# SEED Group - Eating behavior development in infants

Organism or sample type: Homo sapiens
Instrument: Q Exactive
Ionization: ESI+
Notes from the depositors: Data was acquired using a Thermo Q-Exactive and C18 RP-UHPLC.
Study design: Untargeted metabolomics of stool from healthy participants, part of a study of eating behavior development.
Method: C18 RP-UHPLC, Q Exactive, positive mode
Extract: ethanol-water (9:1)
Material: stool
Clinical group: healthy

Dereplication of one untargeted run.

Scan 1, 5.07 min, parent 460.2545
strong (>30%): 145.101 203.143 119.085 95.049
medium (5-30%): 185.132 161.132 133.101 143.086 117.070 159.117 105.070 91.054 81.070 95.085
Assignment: Ion C22H38NO9+, likely [M+NH4]+ of C22H34O9; structure open. Confidence 0.96.
Peaks: m/z 81.070 C6H9+; m/z 91.054 C7H7+; m/z 95.049 C6H7O+; m/z 95.085 C7H11+; m/z 105.070 C8H9+; m/z 117.070 C9H9+; m/z 119.085 C9H11+; m/z 133.101 C10H13+; m/z 143.086 C11H11+; m/z 145.101 C11H13+; m/z 159.117 C12H15+; m/z 161.132 C12H17+; m/z 185.132 C14H17+; m/z 203.143 C14H19O+

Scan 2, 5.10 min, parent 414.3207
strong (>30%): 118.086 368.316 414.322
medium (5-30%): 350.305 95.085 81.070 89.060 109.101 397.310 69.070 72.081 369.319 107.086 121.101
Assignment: Ion C23H44NO5+, likely [M+H]+ of C23H43NO5; structure open. Confidence 0.86.
Peaks: m/z 69.070 C5H9+; m/z 72.081 C4H10N+; m/z 81.070 C6H9+; m/z 95.085 C7H11+; m/z 107.086 C8H11+; m/z 109.101 C8H13+; m/z 118.086 C5H12NO2+; m/z 121.101 C9H13+; m/z 350.305 C22H40NO2+ (CH2O2 + H2O lost); m/z 368.316 C22H42NO3+ (CH2O2 lost); m/z 414.322 precursor
Possible structures for C23H43NO5 [M+H]+ (probability): 18-[[(1S)-1-carboxybutyl]amino]-18-oxooctadecanoic acid, CCCC(NC(=O)CCCCCCCCCCCCCCCCC(=O)O)C(=O)O 19%; CC(C)C(NC(=O)CCCCCCCCCCCCCCCCC(=O)O)C(=O)O (in silico) 10%; Glu-C18:0, CCCCCCCCCCCCCCCCCC(=O)NC(CCC(=O)O)C(=O)O 3%; other 68%

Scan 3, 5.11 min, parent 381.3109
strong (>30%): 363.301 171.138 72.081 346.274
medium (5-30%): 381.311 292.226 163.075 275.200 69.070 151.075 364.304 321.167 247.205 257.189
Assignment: The ion is C22H41N2O3+. Confidence 0.99.
Peaks: m/z 69.070 C5H9+; m/z 72.081 C4H10N+; m/z 151.075 C9H11O2+; m/z 163.075 C10H11O2+; m/z 171.138 C10H19O2+; m/z 247.205 C17H27O+; m/z 292.226 C18H30NO2+ (C4H11NO lost); m/z 346.274 C22H36NO2+ (H2O + NH3 lost); m/z 363.301 C22H39N2O2+ (H2O lost); m/z 381.311 precursor

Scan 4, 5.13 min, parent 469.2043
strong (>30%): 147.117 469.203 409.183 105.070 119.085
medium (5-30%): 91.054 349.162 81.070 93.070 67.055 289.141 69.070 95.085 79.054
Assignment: Ion C21H34NaO10+, likely [M+Na]+ of C21H34O10; structure open. Confidence 0.93.
Peaks: m/z 67.055 C5H7+; m/z 69.070 C5H9+; m/z 79.054 C6H7+; m/z 81.070 C6H9+; m/z 91.054 C7H7+; m/z 93.070 C7H9+; m/z 95.085 C7H11+; m/z 105.070 C8H9+; m/z 119.085 C9H11+; m/z 147.117 C11H15+; m/z 289.141 C15H22NaO4+; m/z 349.162 C17H26NaO6+; m/z 409.183 C19H30NaO8+ (C2H4O2 lost); m/z 469.203 precursor

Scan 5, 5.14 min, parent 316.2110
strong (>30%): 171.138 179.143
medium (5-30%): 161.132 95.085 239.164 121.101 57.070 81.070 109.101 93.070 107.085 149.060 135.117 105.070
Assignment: Ion C16H30NO5+, likely [M+NH4]+ of C16H26O5; structure open. Confidence 0.95.
Peaks: m/z 57.070 C4H9+; m/z 81.070 C6H9+; m/z 93.070 C7H9+; m/z 95.085 C7H11+; m/z 105.070 C8H9+; m/z 107.085 C8H11+; m/z 109.101 C8H13+; m/z 121.101 C9H13+; m/z 135.117 C10H15+; m/z 149.060 C9H9O2+; m/z 161.132 C12H17+; m/z 171.138 C10H19O2+; m/z 179.143 C12H19O+; m/z 239.164 C14H23O3+ (C2H7NO2 lost)

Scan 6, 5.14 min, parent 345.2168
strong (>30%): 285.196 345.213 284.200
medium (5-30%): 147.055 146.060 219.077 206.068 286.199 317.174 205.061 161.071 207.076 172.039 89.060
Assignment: Ion C20H29N2O3+, likely [M+H]+ of C20H28N2O3; structure open. Confidence 0.85.
Peaks: m/z 146.060 C9H8NO+; m/z 147.055 C8H7N2O+; m/z 161.071 C9H9N2O+; m/z 172.039 C10H6NO2+; m/z 205.061 C10H9N2O3+; m/z 206.068 C10H10N2O3+•; m/z 207.076 C10H11N2O3+; m/z 219.077 C11H11N2O3+; m/z 284.200 C19H26NO+ (CH3NO2 lost); m/z 285.196 C18H25N2O+ (C2H4O2 lost)

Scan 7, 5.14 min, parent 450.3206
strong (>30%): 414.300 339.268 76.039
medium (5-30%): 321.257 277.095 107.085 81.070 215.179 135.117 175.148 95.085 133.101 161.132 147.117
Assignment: Putatively Glycoursodeoxycholic acid (C26H43NO5, [M+H]+): CC(CCC(=O)NCC(=O)O)C1CCC2C3C(O)CC4CC(O)CCC4(C)C3CCC12C The spectrum does not separate it from glycodeoxycholic acid (CC(CCC(=O)NCC(=O)O)C1CCC2C3CCC4CC(O)CCC4(C)C3CC(O)C12C).
Peaks: m/z 76.039 C2H6NO2+; m/z 81.070 C6H9+; m/z 95.085 C7H11+; m/z 107.085 C8H11+; m/z 133.101 C10H13+; m/z 135.117 C10H15+; m/z 147.117 C11H15+; m/z 161.132 C12H17+; m/z 175.148 C13H19+; m/z 215.179 C16H23+; m/z 321.257 C24H33+; m/z 339.268 C24H35O+; m/z 414.300 C26H40NO3+ (2 H2O lost)

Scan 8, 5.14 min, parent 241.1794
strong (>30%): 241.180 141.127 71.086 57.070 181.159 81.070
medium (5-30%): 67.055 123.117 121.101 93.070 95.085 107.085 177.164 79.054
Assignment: The ion is C14H25O3+. Confidence 1.00.
Peaks: m/z 57.070 C4H9+; m/z 67.055 C5H7+; m/z 71.086 C5H11+; m/z 79.054 C6H7+; m/z 81.070 C6H9+; m/z 93.070 C7H9+; m/z 95.085 C7H11+; m/z 107.085 C8H11+; m/z 121.101 C9H13+; m/z 123.117 C9H15+; m/z 141.127 C9H17O+; m/z 177.164 C13H21+ (CH2O2 + H2O lost); m/z 181.159 C12H21O+ (C2H4O2 lost); m/z 241.180 precursor
Possible structures for C14H26O4 [M+H-H2O]+ (probability): CCCCCCCCC(=O)CCC(O)CC(=O)O (in silico) 9%; 6-hydroxy-4-oxotetradecanoic acid, CCCCCCCCC(O)CC(=O)CCC(=O)O 4%; other 87%

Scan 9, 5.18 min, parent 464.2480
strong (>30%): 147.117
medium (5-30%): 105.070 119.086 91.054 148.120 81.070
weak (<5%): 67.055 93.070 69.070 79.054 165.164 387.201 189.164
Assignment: Ion C21H38NO10+, likely [M+NH4]+ of C21H34O10; structure open. Confidence 0.95.
Peaks: m/z 67.055 C5H7+; m/z 81.070 C6H9+; m/z 91.054 C7H7+; m/z 105.070 C8H9+; m/z 119.086 C9H11+; m/z 147.117 C11H15+

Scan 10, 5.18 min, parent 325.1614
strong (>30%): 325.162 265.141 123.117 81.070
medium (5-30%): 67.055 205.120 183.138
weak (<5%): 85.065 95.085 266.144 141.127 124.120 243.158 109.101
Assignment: Ion C15H26NaO6+, likely [M+Na]+ of C15H26O6; structure open. Confidence 1.00.
Peaks: m/z 67.055 C5H7+; m/z 81.070 C6H9+; m/z 85.065 C5H9O+; m/z 95.085 C7H11+; m/z 123.117 C9H15+; m/z 141.127 C9H17O+; m/z 183.138 C11H19O2+; m/z 205.120 C11H18NaO2+; m/z 265.141 C13H22NaO4+ (C2H4O2 lost); m/z 325.162 precursor
Possible structures for C15H26O6 [M+Na]+ (probability): (3,6-diacetyloxy-2,4-dimethylheptyl) acetate, CC(=O)OCC(C)C(OC(C)=O)C(C)CC(C)OC(C)=O 5%; [(3R,4S,6R)-4,6-diacetyloxy-7-methyloctan-3-yl] acetate, CCC(OC(C)=O)C(CC(OC(C)=O)C(C)C)OC(C)=O 4%; CCCCCC(OC(C)=O)C(CCOC(C)=O)OC(C)=O (in silico) 3%; other 88%

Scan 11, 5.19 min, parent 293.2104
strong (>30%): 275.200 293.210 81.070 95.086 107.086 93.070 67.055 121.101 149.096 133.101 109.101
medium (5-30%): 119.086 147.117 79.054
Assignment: The ion is C18H29O3+. Class: Fatty Acyls. Confidence 1.00.
Peaks: m/z 67.055 C5H7+; m/z 79.054 C6H7+; m/z 81.070 C6H9+; m/z 93.070 C7H9+; m/z 95.086 C7H11+; m/z 107.086 C8H11+; m/z 109.101 C8H13+; m/z 119.086 C9H11+; m/z 121.101 C9H13+; m/z 133.101 C10H13+; m/z 147.117 C11H15+; m/z 149.096 C10H13O+; m/z 275.200 C18H27O2+ (H2O lost); m/z 293.210 precursor

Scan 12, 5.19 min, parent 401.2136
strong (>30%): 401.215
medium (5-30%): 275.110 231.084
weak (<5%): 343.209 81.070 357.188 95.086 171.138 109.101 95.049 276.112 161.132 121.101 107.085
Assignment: Ion C18H34NaO8+, likely [M+Na]+ of C18H34O8; structure open. Class: Carboxylic acids and derivatives. Confidence 0.96.
Peaks: m/z 81.070 C6H9+; m/z 95.049 C6H7O+; m/z 95.086 C7H11+; m/z 107.085 C8H11+; m/z 109.101 C8H13+; m/z 121.101 C9H13+; m/z 161.132 C12H17+; m/z 171.138 C10H19O2+; m/z 231.084 C8H16NaO6+; m/z 275.110 C10H20NaO7+; m/z 343.209 C16H32NaO6+ (C2H2O2 lost); m/z 357.188 C16H30NaO7+ (C2H4O lost); m/z 401.215 precursor
Possible structures for C18H34O8 [M+Na]+ (probability): CCCCCCCC(=O)OCCOCCOCCOCCOCC(=O)O 48%; CCCCC(CC)C(=O)OCCOCCOCCOCCOCC(=O)O 25%; other 27%

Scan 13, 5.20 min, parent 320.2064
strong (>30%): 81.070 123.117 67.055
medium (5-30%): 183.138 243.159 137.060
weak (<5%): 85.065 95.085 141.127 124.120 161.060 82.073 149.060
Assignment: Ion C15H30NO6+, likely [M+NH4]+ of C15H26O6; structure open. Confidence 1.00.
Peaks: m/z 67.055 C5H7+; m/z 81.070 C6H9+; m/z 85.065 C5H9O+; m/z 95.085 C7H11+; m/z 123.117 C9H15+; m/z 137.060 C8H9O2+; m/z 141.127 C9H17O+; m/z 183.138 C11H19O2+; m/z 243.159 C13H23O4+ (C2H7NO2 lost)
Possible structures for C15H26O6 [M+NH4]+ (probability): 2,2-bis(acetyloxymethyl)heptyl acetate, CCCCCC(COC(C)=O)(COC(C)=O)COC(C)=O 32%; (6,7-diacetyloxy-5-ethylheptyl) acetate, CCC(CCCCOC(C)=O)C(COC(C)=O)OC(C)=O 4%; CCCCCCC(OC(C)=O)C(COC(C)=O)OC(C)=O (in silico) 4%; other 60%

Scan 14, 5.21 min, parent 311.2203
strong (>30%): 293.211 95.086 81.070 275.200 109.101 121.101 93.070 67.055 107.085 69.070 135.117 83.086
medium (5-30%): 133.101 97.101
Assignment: The ion is C18H31O4+. Confidence 1.00.
Peaks: m/z 67.055 C5H7+; m/z 69.070 C5H9+; m/z 81.070 C6H9+; m/z 83.086 C6H11+; m/z 93.070 C7H9+; m/z 95.086 C7H11+; m/z 97.101 C7H13+; m/z 107.085 C8H11+; m/z 109.101 C8H13+; m/z 121.101 C9H13+; m/z 133.101 C10H13+; m/z 135.117 C10H15+; m/z 275.200 C18H27O2+ (2 H2O lost); m/z 293.211 C18H29O3+ (H2O lost)

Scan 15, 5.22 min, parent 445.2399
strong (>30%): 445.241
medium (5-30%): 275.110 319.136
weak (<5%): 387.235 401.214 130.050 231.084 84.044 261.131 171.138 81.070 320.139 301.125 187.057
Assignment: Ion C20H38NaO9+, likely [M+Na]+ of C20H38O9; structure open. Class: Carboxylic acids and derivatives. Confidence 0.97.
Peaks: m/z 81.070 C6H9+; m/z 171.138 C10H19O2+; m/z 187.057 C6H12NaO5+; m/z 231.084 C8H16NaO6+; m/z 261.131 C10H22NaO6+; m/z 275.110 C10H20NaO7+; m/z 301.125 C12H22NaO7+; m/z 319.136 C12H24NaO8+; m/z 387.235 C18H36NaO7+ (C2H2O2 lost); m/z 401.214 C18H34NaO8+ (C2H4O lost); m/z 445.241 precursor
Possible structures for C20H38O9 [M+Na]+ (probability): CCCCCCCC(=O)OCCOCCOCCOCCOCCOCC(=O)O 49%; CCCCC(CC)C(=O)OCCOCCOCCOCCOCCOCC(=O)O 22%; other 29%

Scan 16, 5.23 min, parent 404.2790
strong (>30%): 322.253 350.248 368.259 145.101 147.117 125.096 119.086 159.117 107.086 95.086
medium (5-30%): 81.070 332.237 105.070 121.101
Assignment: Ion C24H38NO4+, likely [M+H]+ of C24H37NO4; structure open. Confidence 0.93.
Peaks: m/z 81.070 C6H9+; m/z 95.086 C7H11+; m/z 105.070 C8H9+; m/z 107.086 C8H11+; m/z 119.086 C9H11+; m/z 121.101 C9H13+; m/z 125.096 C8H13O+; m/z 145.101 C11H13+; m/z 147.117 C11H15+; m/z 159.117 C12H15+; m/z 322.253 C23H32N+ (CH6O4 lost); m/z 332.237 C24H30N+ (H8O4 lost); m/z 350.248 C24H32NO+ (3 H2O lost); m/z 368.259 C24H34NO2+ (2 H2O lost)

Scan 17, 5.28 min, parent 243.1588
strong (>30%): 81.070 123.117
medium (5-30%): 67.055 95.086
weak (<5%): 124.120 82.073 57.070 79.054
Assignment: Ion C13H23O4+, likely [M+H]+ of C13H22O4; structure open. Confidence 0.94.
Peaks: m/z 67.055 C5H7+; m/z 81.070 C6H9+; m/z 95.086 C7H11+; m/z 123.117 C9H15+

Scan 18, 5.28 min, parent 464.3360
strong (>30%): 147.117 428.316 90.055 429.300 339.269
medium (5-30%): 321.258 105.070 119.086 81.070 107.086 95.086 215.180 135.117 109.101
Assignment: The ion is C27H46NO5+. Class: Steroids and steroid derivatives. Confidence 1.00.
Peaks: m/z 81.070 C6H9+; m/z 90.055 C3H8NO2+; m/z 95.086 C7H11+; m/z 105.070 C8H9+; m/z 107.086 C8H11+; m/z 109.101 C8H13+; m/z 119.086 C9H11+; m/z 135.117 C10H15+; m/z 147.117 C11H15+; m/z 215.180 C16H23+; m/z 321.258 C24H33+; m/z 339.269 C24H35O+; m/z 428.316 C27H42NO3+ (2 H2O lost); m/z 429.300 C27H41O4+ (H2O + NH3 lost)

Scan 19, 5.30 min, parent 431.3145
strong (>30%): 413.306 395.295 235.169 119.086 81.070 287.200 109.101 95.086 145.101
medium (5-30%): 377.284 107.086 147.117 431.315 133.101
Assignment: The ion is C27H43O4+. Confidence 0.99.
Peaks: m/z 81.070 C6H9+; m/z 95.086 C7H11+; m/z 107.086 C8H11+; m/z 109.101 C8H13+; m/z 119.086 C9H11+; m/z 133.101 C10H13+; m/z 145.101 C11H13+; m/z 147.117 C11H15+; m/z 235.169 C15H23O2+; m/z 287.200 C19H27O2+; m/z 377.284 C27H37O+ (3 H2O lost); m/z 395.295 C27H39O2+ (2 H2O lost); m/z 413.306 C27H41O3+ (H2O lost); m/z 431.315 precursor

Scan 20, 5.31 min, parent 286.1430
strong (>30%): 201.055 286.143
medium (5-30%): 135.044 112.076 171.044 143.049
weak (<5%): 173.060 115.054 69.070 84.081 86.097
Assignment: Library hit: Piperine; C17H19NO3; [M+H]+; O=C(C=CC=Cc1ccc2c(c1)OCO2)N1CCCCC1.
Peaks: m/z 69.070 C5H9+; m/z 84.081 C5H10N+ tetrahydropyridinium (piperidine type); m/z 86.097 C5H12N+; m/z 112.076 C6H10NO+; m/z 115.054 C9H7+; m/z 135.044 C8H7O2+; m/z 143.049 C10H7O+; m/z 171.044 C11H7O2+; m/z 173.060 C11H9O2+; m/z 201.055 C12H9O3+ (C5H11N lost); m/z 286.143 precursor

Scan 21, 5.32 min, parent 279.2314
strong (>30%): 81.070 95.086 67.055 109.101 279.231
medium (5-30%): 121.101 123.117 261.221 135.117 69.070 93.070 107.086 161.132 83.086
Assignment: The ion is C18H31O2+. Confidence 1.00.
Peaks: m/z 67.055 C5H7+; m/z 69.070 C5H9+; m/z 81.070 C6H9+; m/z 83.086 C6H11+; m/z 93.070 C7H9+; m/z 95.086 C7H11+; m/z 107.086 C8H11+; m/z 109.101 C8H13+; m/z 121.101 C9H13+; m/z 123.117 C9H15+; m/z 135.117 C10H15+; m/z 161.132 C12H17+; m/z 261.221 C18H29O+ (H2O lost); m/z 279.231 precursor

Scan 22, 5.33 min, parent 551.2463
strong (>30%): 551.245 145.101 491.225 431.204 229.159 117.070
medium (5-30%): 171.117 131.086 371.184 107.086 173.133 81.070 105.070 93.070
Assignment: Ion C26H40NaO11+, likely [M+Na]+ of C26H40O11; structure open. Confidence 0.98.
Peaks: m/z 81.070 C6H9+; m/z 93.070 C7H9+; m/z 105.070 C8H9+; m/z 107.086 C8H11+; m/z 117.070 C9H9+; m/z 131.086 C10H11+; m/z 145.101 C11H13+; m/z 171.117 C13H15+; m/z 173.133 C13H17+; m/z 229.159 C16H21O+; m/z 371.184 C20H28NaO5+; m/z 491.225 C24H36NaO9+ (C2H4O2 lost); m/z 551.245 precursor

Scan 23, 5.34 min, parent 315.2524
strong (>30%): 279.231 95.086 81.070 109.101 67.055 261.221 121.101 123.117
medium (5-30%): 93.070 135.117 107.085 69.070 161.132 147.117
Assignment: Ion C18H35O4+, likely [M+H]+ of C18H34O4; structure open. Confidence 0.81.
Peaks: m/z 67.055 C5H7+; m/z 69.070 C5H9+; m/z 81.070 C6H9+; m/z 93.070 C7H9+; m/z 95.086 C7H11+; m/z 107.085 C8H11+; m/z 109.101 C8H13+; m/z 121.101 C9H13+; m/z 123.117 C9H15+; m/z 135.117 C10H15+; m/z 147.117 C11H15+; m/z 161.132 C12H17+; m/z 261.221 C18H29O+ (3 H2O lost); m/z 279.231 C18H31O2+ (2 H2O lost)
Possible structures for C18H34O4 [M+H]+ (probability): 18-hydroxy-(9,10)-epoxy-octadecanoate, O=C(O)CCCCCCCC1OC1CCCCCCCCO 10%; other 90%

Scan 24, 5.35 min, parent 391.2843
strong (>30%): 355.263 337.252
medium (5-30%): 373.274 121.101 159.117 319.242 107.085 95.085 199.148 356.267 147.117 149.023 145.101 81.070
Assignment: The ion is C24H39O4+. Class: Steroids and steroid derivatives. Confidence 1.00.
Peaks: m/z 81.070 C6H9+; m/z 95.085 C7H11+; m/z 107.085 C8H11+; m/z 121.101 C9H13+; m/z 145.101 C11H13+; m/z 147.117 C11H15+; m/z 149.023 C8H5O3+; m/z 159.117 C12H15+; m/z 199.148 C15H19+; m/z 319.242 C24H31+ (H8O4 lost); m/z 337.252 C24H33O+ (3 H2O lost); m/z 355.263 C24H35O2+ (2 H2O lost); m/z 373.274 C24H37O3+ (H2O lost)

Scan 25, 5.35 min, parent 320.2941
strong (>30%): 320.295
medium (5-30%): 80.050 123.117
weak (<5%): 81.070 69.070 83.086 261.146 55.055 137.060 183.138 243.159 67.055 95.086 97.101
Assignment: The ion is C21H38NO+. Confidence 0.93.
Peaks: m/z 55.055 C4H7+; m/z 67.055 C5H7+; m/z 69.070 C5H9+; m/z 80.050 C5H6N+; m/z 81.070 C6H9+; m/z 83.086 C6H11+; m/z 95.086 C7H11+; m/z 97.101 C7H13+; m/z 123.117 C9H15+; m/z 320.295 precursor
Possible structures for C21H38NO [M]+ (probability): 16-pyridin-1-ium-1-ylhexadecan-1-ol, OCCCCCCCCCCCCCCCC[n+]1ccccc1 10%; other 90%

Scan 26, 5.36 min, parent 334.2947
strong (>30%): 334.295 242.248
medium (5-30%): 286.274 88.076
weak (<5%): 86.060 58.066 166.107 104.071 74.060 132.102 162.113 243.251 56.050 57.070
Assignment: The ion is C18H40NO4+. Class: Organonitrogen compounds. Confidence 0.99.
Peaks: m/z 56.050 C3H6N+; m/z 57.070 C4H9+; m/z 58.066 C3H8N+; m/z 74.060 C3H8NO+; m/z 86.060 C4H8NO+; m/z 88.076 C4H10NO+; m/z 104.071 C4H10NO2+; m/z 132.102 C6H14NO2+; m/z 162.113 C7H16NO3+; m/z 166.107 C6H16NO4+; m/z 242.248 C15H32NO+ (C3H8O3 lost); m/z 286.274 C17H36NO2+ (CH4O2 lost); m/z 334.295 precursor

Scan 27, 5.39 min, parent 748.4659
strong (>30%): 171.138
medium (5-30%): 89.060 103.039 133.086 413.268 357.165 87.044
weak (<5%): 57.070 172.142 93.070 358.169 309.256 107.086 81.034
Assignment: Ion C34H70NO16+, likely [M+NH4]+ of C34H66O16; structure open. Confidence 0.95.
Peaks: m/z 57.070 C4H9+; m/z 87.044 C4H7O2+; m/z 89.060 C4H9O2+; m/z 93.070 C7H9+; m/z 103.039 C4H7O3+; m/z 133.086 C6H13O3+; m/z 171.138 C10H19O2+; m/z 357.165 C28H21+
Possible structures for C34H66O16 [M+NH4]+ (probability): CCCCCCCC(=O)OCCOCCOCCOCCOCCOCCOCCOCCOCCOCCOCCOCCOCC(=O)O 46%; other 54%

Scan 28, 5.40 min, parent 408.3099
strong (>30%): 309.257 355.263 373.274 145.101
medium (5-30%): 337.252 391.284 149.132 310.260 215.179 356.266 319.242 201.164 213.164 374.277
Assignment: Level 3: C24H38O4 | [M+NH4]+ | 12-Ketolithocholic acid or isomer | CC(CCC(=O)O)C1CCC2C3CCC4CC(O)CCC4(C)C3CC(=O)C12C.
Peaks: m/z 145.101 C11H13+; m/z 149.132 C11H17+; m/z 201.164 C15H21+; m/z 213.164 C16H21+; m/z 215.179 C16H23+; m/z 309.257 C23H33+ (CH9NO4 lost); m/z 337.252 C24H33O+ (H9NO3 lost); m/z 355.263 C24H35O2+ (2 H2O + NH3 lost); m/z 373.274 C24H37O3+ (H2O + NH3 lost); m/z 391.284 C24H39O4+ (NH3 lost)

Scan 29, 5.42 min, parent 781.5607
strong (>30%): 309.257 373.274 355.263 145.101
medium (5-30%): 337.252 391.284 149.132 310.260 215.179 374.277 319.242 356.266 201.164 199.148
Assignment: The ion is C48H77O8+. Class: Steroids and steroid derivatives. Confidence 1.00.
Peaks: m/z 145.101 C11H13+; m/z 149.132 C11H17+; m/z 199.148 C15H19+; m/z 201.164 C15H21+; m/z 215.179 C16H23+; m/z 309.257 C23H33+; m/z 319.242 C24H31+; m/z 337.252 C24H33O+; m/z 355.263 C24H35O2+; m/z 373.274 C24H37O3+; m/z 391.284 C24H39O4+

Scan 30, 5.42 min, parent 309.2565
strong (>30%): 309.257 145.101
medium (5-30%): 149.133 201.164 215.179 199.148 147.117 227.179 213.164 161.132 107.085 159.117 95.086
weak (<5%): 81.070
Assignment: The ion is C23H33+. May be an in-source fragment. Confidence 0.96.
Peaks: m/z 81.070 C6H9+; m/z 95.086 C7H11+; m/z 107.085 C8H11+; m/z 145.101 C11H13+; m/z 147.117 C11H15+; m/z 149.133 C11H17+; m/z 159.117 C12H15+; m/z 161.132 C12H17+; m/z 199.148 C15H19+; m/z 201.164 C15H21+; m/z 213.164 C16H21+ (C7H12 lost); m/z 215.179 C16H23+ (C7H10 lost); m/z 227.179 C17H23+ (C6H10 lost); m/z 309.257 precursor

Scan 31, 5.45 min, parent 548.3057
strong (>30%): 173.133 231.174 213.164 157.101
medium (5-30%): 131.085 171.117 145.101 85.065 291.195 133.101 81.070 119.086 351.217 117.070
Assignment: Ion C26H46NO11+, likely [M+NH4]+ of C26H42O11; structure open. Confidence 0.95.
Peaks: m/z 81.070 C6H9+; m/z 85.065 C5H9O+; m/z 117.070 C9H9+; m/z 119.086 C9H11+; m/z 131.085 C10H11+; m/z 133.101 C10H13+; m/z 145.101 C11H13+; m/z 157.101 C12H13+; m/z 171.117 C13H15+; m/z 173.133 C13H17+; m/z 213.164 C16H21+; m/z 231.174 C16H23O+; m/z 291.195 C18H27O3+; m/z 351.217 C20H31O5+

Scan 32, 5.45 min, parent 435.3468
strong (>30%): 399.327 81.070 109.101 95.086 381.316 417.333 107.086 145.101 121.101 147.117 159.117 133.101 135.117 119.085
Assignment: The ion is C27H47O4+. Confidence 1.00.
Peaks: m/z 81.070 C6H9+; m/z 95.086 C7H11+; m/z 107.086 C8H11+; m/z 109.101 C8H13+; m/z 119.085 C9H11+; m/z 121.101 C9H13+; m/z 133.101 C10H13+; m/z 135.117 C10H15+; m/z 145.101 C11H13+; m/z 147.117 C11H15+; m/z 159.117 C12H15+; m/z 381.316 C27H41O+ (3 H2O lost); m/z 399.327 C27H43O2+ (2 H2O lost)

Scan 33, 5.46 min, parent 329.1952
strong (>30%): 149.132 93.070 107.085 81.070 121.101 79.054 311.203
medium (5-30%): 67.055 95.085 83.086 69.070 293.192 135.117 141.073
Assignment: Ion C17H29O6+, likely [M+H]+ of C17H28O6; structure open. Confidence 0.93.
Peaks: m/z 67.055 C5H7+; m/z 69.070 C5H9+; m/z 79.054 C6H7+; m/z 81.070 C6H9+; m/z 83.086 C6H11+; m/z 93.070 C7H9+; m/z 95.085 C7H11+; m/z 107.085 C8H11+; m/z 121.101 C9H13+; m/z 135.117 C10H15+; m/z 149.132 C11H17+
